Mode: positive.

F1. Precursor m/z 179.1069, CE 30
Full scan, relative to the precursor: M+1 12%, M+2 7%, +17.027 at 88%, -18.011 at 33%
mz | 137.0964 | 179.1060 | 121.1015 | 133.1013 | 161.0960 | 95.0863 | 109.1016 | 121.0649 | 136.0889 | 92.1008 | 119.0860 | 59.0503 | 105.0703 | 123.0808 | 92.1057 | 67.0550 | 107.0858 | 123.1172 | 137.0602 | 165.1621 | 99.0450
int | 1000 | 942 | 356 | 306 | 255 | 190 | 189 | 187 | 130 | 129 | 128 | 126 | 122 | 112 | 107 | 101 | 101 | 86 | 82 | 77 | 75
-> Not annotated. Retention 4.5 min.

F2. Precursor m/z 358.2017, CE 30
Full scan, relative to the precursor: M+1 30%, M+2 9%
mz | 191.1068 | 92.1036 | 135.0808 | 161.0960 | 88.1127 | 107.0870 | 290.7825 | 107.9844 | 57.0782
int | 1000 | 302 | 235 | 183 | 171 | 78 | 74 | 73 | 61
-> Bisphenol A diglycidyl ether, CC(C)(c1ccc(OCC2CO2)cc1)c1ccc(OCC2CO2)cc1; C21H24O4, [M+NH4]+. No standard was run. Likely class: Benzene and substituted derivatives. Retention 4.6 min.
Ranked candidates for C21H24O4 [M+NH4]+: Bisphenol A diglycidyl ether, CC(C)(c1ccc(OCC2CO2)cc1)c1ccc(OCC2CO2)cc1: 0.93; not listed: 0.07
Assigned peaks: 191.1068 = C12H15O2+ (piece *C(C)(C)c1ccc(OCC2CO2)cc1); 161.0960 = C11H13O+; 135.0808 = C9H11O+; 107.0870 = C8H11+

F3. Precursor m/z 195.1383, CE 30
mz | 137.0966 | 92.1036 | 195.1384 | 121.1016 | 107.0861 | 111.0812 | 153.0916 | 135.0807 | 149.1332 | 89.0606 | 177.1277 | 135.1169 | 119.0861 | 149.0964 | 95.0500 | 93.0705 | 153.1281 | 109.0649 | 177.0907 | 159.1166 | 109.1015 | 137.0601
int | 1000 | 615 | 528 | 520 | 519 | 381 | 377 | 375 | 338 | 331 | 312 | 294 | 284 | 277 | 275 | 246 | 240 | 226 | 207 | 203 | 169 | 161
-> Composition C12H19O2+; not identified further. Retention 4.6 min.
Assigned peaks: 195.1384 = precursor; 177.1277 = C12H17O+; 153.1281 = C10H17O+; 153.0916 = C9H13O2+; 149.1332 = C11H17+; 149.0964 = C10H13O+; 137.0966 = C9H13O+; 137.0601 = C8H9O2+; 135.1169 = C10H15+; 135.0807 = C9H11O+; 121.1016 = C9H13+; 119.0861 = C9H11+; 111.0812 = C7H11O+; 109.1015 = C8H13+; 109.0649 = C7H9O+; 107.0861 = C8H11+; 95.0500 = C6H7O+; 93.0705 = C7H9+

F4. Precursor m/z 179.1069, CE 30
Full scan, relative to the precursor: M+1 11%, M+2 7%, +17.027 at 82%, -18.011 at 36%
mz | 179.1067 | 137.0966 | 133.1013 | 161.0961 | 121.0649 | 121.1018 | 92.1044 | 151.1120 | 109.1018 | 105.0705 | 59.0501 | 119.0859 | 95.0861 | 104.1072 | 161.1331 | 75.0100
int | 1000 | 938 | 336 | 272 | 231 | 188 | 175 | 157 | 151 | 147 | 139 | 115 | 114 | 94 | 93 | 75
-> Composition C11H15O2+; not identified further. Likely class: Organooxygen compounds. Retention 4.6 min.
Assigned peaks: 179.1067 = precursor; 161.0961 = C11H13O+; 151.1120 = C10H15O+; 137.0966 = C9H13O+; 133.1013 = C10H13+; 121.1018 = C9H13+; 121.0649 = C8H9O+; 119.0859 = C9H11+; 109.1018 = C8H13+; 105.0705 = C8H9+; 95.0861 = C7H11+; 59.0501 = C3H7O+

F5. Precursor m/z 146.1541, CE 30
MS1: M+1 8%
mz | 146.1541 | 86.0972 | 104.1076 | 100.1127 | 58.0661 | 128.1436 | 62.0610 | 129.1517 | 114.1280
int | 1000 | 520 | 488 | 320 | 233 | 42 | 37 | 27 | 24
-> Ion C8H20NO+, likely [M+H]+ of C8H19NO; structure open. Likely class: Organonitrogen compounds. Retention 4.7 min.
Ranked candidates for C8H19NO [M+H]+: N-ethyl-N-propylpropan-1-amine oxide, CCC[N+]([O-])(CC)CCC: 0.31; CCCC[N+](C)([O-])CCC (in silico): 0.06; not listed: 0.63
Assigned peaks: 146.1541 = precursor; 128.1436 = C8H18N+; 114.1280 = C7H16N+; 104.1076 = C5H14NO+; 100.1127 = C6H14N+; 86.0972 = C5H12N+; 62.0610 = C2H8NO+; 58.0661 = C3H8N+

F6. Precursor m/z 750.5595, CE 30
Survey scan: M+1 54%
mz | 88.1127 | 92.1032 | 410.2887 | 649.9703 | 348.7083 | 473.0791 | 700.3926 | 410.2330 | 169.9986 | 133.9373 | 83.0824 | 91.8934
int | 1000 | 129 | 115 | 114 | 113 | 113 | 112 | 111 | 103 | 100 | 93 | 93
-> Not annotated. Retention 4.8 min.

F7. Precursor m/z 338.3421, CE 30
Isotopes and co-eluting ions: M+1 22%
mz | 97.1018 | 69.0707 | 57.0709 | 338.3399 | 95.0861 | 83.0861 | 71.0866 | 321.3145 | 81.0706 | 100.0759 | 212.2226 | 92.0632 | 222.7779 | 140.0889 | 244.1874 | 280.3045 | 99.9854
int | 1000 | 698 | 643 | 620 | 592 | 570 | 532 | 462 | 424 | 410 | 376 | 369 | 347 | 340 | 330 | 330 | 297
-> Unassigned. Retention 4.5 min.

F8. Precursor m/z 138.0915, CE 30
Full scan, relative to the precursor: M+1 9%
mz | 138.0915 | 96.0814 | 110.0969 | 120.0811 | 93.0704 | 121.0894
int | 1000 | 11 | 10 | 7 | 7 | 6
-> Composition C8H12NO+; not identified further. Retention 4.7 min.
Assigned peaks: 138.0915 = precursor; 121.0894 = C8H11N+•; 120.0811 = C8H10N+; 110.0969 = C7H12N+; 96.0814 = C6H10N+; 93.0704 = C7H9+

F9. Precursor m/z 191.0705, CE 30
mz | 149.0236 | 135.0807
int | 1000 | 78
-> Composition C11H11O3+; not identified further. Retention 4.6 min.
Ranked candidates for C11H12O4 [M+H-H2O]+: 2-propoxycarbonylbenzoic acid, CCCOC(=O)c1ccccc1C(=O)O: 0.18; not listed: 0.82
Assigned peaks: 149.0236 = C8H5O3+; 135.0807 = C9H11O+

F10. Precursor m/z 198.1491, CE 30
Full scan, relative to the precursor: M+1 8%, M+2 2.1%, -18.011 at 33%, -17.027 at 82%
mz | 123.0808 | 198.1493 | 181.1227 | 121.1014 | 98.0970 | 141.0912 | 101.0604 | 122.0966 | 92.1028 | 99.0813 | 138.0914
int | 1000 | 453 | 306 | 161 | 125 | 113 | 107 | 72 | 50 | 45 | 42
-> Composition C11H20NO2+; not identified further. Retention 4.5 min.
Assigned peaks: 198.1493 = precursor; 181.1227 = C11H17O2+; 141.0912 = C8H13O2+; 138.0914 = C8H12NO+; 123.0808 = C8H11O+; 122.0966 = C8H12N+; 121.1014 = C9H13+; 101.0604 = C5H9O2+; 99.0813 = C6H11O+; 98.0970 = C6H12N+

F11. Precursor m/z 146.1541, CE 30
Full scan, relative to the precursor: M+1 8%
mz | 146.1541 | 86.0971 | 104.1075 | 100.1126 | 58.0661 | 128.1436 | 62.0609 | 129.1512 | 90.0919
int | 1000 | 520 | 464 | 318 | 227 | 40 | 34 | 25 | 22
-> Ion C8H20NO+, likely [M+H]+ of C8H19NO; structure open. Likely class: Organonitrogen compounds. Retention 4.6 min.
Ranked candidates for C8H19NO [M+H]+: N-ethyl-N-propylpropan-1-amine oxide, CCC[N+]([O-])(CC)CCC: 0.31; CCCC[N+](C)([O-])CCC (in silico): 0.06; not listed: 0.63
Assigned peaks: 146.1541 = precursor; 128.1436 = C8H18N+; 104.1075 = C5H14NO+; 100.1126 = C6H14N+; 90.0919 = C4H12NO+; 86.0971 = C5H12N+; 62.0609 = C2H8NO+; 58.0661 = C3H8N+

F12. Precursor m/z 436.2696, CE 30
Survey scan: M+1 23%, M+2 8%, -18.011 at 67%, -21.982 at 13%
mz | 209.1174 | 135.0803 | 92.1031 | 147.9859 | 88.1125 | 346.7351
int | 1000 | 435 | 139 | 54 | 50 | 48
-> Composition C24H38NO6+; not identified further. This ion alone may not settle the call. Retention 4.5 min.
Assigned peaks: 209.1174 = C12H17O3+; 135.0803 = C9H11O+; 88.1125 = C5H14N+

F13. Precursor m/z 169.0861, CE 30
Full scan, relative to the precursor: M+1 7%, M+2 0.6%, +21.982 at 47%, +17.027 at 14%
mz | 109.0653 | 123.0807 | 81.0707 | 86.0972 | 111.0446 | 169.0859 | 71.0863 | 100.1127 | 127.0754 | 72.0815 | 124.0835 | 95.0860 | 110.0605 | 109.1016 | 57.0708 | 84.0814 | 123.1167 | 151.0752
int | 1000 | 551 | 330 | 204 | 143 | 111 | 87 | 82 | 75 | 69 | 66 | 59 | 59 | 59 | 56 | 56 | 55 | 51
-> Precursor ion composition C9H13O3+; no structure assigned. Retention 4.6 min.
Assigned peaks: 169.0859 = precursor; 127.0754 = C7H11O2+; 123.0807 = C8H11O+; 111.0446 = C6H7O2+; 109.0653 = C7H9O+; 95.0860 = C7H11+; 81.0707 = C6H9+; 71.0863 = C5H11+; 57.0708 = C4H9+

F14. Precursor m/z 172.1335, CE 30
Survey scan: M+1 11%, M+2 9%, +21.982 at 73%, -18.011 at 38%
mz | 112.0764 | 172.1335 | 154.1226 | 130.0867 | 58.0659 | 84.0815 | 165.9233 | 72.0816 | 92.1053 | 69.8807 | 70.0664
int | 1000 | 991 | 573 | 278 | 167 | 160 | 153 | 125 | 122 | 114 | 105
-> Ion C9H18NO2+, likely [M+H]+ of C9H17NO2; structure open. Retention 4.8 min.
Assigned peaks: 172.1335 = precursor; 154.1226 = C9H16NO+; 130.0867 = C6H12NO2+; 112.0764 = C6H10NO+; 84.0815 = C5H10N+; 72.0816 = C4H10N+; 70.0664 = C4H8N+; 58.0659 = C3H8N+

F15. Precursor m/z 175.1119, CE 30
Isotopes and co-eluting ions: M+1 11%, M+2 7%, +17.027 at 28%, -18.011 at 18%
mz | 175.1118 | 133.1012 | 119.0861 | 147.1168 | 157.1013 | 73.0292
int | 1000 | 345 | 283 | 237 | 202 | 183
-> Composition C12H15O+; not identified further. Retention 4.7 min.
Assigned peaks: 175.1118 = precursor; 157.1013 = C12H13+; 147.1168 = C11H15+; 133.1012 = C10H13+; 119.0861 = C9H11+

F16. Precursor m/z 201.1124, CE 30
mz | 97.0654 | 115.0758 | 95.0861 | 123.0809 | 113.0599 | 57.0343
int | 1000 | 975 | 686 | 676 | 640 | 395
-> Composition C10H17O4+; not identified further. Retention 4.5 min.
Assigned peaks: 123.0809 = C8H11O+; 115.0758 = C6H11O2+; 113.0599 = C6H9O2+; 97.0654 = C6H9O+; 95.0861 = C7H11+; 57.0343 = C3H5O+

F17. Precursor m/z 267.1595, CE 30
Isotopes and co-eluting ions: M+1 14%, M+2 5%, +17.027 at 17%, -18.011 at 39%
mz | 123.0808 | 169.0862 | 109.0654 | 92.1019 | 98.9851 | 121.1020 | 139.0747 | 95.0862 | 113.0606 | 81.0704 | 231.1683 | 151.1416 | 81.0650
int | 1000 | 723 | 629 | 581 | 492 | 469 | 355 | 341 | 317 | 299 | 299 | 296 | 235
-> Composition C15H23O4+; not identified further. Retention 4.5 min.
Assigned peaks: 169.0862 = C9H13O3+; 123.0808 = C8H11O+; 121.1020 = C9H13+; 113.0606 = C6H9O2+; 109.0654 = C7H9O+; 95.0862 = C7H11+; 81.0704 = C6H9+

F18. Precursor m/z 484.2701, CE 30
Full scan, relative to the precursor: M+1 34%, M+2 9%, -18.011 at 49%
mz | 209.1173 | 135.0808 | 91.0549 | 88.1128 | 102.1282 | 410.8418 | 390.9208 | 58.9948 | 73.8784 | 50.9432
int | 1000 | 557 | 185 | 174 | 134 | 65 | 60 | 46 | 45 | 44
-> Ion C28H38NO6+, likely [M+NH4]+ of C28H34O6; structure open. Likely class: Benzene and substituted derivatives. Retention 4.6 min.
Ranked candidates for C28H34O6 [M+NH4]+: CC(C)(c1ccc(OCC(O)CO)cc1)c1ccc(OCC(O)COCc2ccccc2)cc1 (in silico): 0.22; not listed: 0.78
Assigned peaks: 209.1173 = C12H17O3+; 135.0808 = C9H11O+; 91.0549 = C7H7+

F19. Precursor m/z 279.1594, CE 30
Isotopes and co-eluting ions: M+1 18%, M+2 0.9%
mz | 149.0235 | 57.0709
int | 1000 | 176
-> Composition C16H23O4+; not identified further. Likely class: Benzene and substituted derivatives. Retention 4.6 min.
Assigned peaks: 149.0235 = C8H5O3+; 57.0709 = C4H9+

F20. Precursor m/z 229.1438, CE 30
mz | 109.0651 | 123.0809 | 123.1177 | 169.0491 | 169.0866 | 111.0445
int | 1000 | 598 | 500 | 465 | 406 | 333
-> Ion C12H21O4+, likely [M+H]+ of C12H20O4; structure open. Retention 4.5 min.
Assigned peaks: 169.0866 = C9H13O3+; 123.1177 = C9H15+; 123.0809 = C8H11O+; 111.0445 = C6H7O2+; 109.0651 = C7H9O+

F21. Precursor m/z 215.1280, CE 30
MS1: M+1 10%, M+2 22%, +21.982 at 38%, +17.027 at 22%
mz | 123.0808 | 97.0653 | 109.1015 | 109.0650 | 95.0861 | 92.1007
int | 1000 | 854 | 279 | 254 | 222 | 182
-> Tentative composition C11H19O4+. Retention 4.6 min.
Assigned peaks: 123.0808 = C8H11O+; 109.1015 = C8H13+; 109.0650 = C7H9O+; 97.0653 = C6H9O+; 95.0861 = C7H11+

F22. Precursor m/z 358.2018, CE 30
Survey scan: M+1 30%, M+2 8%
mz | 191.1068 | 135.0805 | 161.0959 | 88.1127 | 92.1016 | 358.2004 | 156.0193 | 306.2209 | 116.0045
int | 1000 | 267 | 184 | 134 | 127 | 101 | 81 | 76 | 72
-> Bisphenol A diglycidyl ether, CC(C)(c1ccc(OCC2CO2)cc1)c1ccc(OCC2CO2)cc1; C21H24O4, [M+NH4]+. No standard was run. Likely class: Benzene and substituted derivatives. Retention 4.8 min.
Ranked candidates for C21H24O4 [M+NH4]+: Bisphenol A diglycidyl ether, CC(C)(c1ccc(OCC2CO2)cc1)c1ccc(OCC2CO2)cc1: 0.93; not listed: 0.07
Assigned peaks: 358.2004 = precursor; 191.1068 = C12H15O2+ (piece *C(C)(C)c1ccc(OCC2CO2)cc1); 135.0805 = C9H11O+

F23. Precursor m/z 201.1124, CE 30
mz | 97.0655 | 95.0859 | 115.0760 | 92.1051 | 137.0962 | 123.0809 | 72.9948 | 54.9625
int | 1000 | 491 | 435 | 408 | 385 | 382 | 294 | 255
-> Composition C10H17O4+; not identified further. Retention 4.7 min.
Assigned peaks: 137.0962 = C9H13O+; 123.0809 = C8H11O+; 115.0760 = C6H11O2+; 97.0655 = C6H9O+; 95.0859 = C7H11+

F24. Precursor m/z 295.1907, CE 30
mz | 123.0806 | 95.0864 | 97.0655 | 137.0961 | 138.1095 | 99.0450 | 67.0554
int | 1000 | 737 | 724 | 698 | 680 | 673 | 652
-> Composition C17H27O4+; not identified further. Retention 4.5 min.
Assigned peaks: 137.0961 = C9H13O+; 123.0806 = C8H11O+; 99.0450 = C5H7O2+; 97.0655 = C6H9O+; 95.0864 = C7H11+; 67.0554 = C5H7+

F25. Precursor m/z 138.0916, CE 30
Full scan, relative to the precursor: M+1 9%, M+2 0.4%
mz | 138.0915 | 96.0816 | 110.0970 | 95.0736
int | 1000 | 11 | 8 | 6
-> Composition C8H12NO+; not identified further. Retention 4.4 min.
Ranked candidates for C8H12NO [M]+: Cc1cc[n+](C)c(C)c1O (in silico): 0.07; Cc1ccc(C=[N+](C)C)o1 (in silico): 0.05; 1,2,6-trimethylpyridin-1-ium-3-ol, Cc1ccc(O)c(C)[n+]1C: 0.05; not listed: 0.83
Assigned peaks: 138.0915 = precursor; 110.0970 = C7H12N+; 96.0816 = C6H10N+

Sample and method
Organism: Homo sapiens
MS platform: Thermo Q Exactive Orbitrap
This injection: material: melanoma cells; method: positive ion mode, C18 reversed phase; strain: A375; extract: methanol; chromatography: Reversed phase; Phenomenex Kinetex C18 (30 x 2.1mm,1.7 um)
Data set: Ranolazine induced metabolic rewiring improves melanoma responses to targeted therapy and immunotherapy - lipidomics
